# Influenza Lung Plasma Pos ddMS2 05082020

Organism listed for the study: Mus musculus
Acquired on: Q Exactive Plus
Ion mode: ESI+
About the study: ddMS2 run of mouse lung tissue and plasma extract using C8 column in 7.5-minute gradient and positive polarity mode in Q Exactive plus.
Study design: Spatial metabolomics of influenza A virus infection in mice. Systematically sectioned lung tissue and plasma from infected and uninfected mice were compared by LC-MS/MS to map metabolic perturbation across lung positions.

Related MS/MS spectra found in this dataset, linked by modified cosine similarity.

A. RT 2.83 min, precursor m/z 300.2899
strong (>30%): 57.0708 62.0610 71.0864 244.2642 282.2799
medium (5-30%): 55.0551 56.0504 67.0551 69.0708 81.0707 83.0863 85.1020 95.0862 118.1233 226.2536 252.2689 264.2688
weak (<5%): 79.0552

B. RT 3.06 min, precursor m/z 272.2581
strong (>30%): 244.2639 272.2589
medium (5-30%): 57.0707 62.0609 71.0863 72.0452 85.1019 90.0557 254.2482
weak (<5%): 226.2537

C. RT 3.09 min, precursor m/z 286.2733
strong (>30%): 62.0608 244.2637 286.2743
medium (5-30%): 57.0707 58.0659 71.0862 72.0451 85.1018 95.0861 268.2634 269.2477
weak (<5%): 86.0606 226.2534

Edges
B to C: +14.0153, +CH2
C to A: +14.0166, +CH2

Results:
C: N-acylethanolamine; NAE 15:0; C17H35NO2; [M+H]+.
B: Ion C16H34NO2+, likely [M+H]+ of C16H33NO2; structure open. (p = 0.88)
A: N-acylethanolamine; NAE 16:0; C18H37NO2; [M+H]+. The spectrum gives chain length, not branching or attachment site.
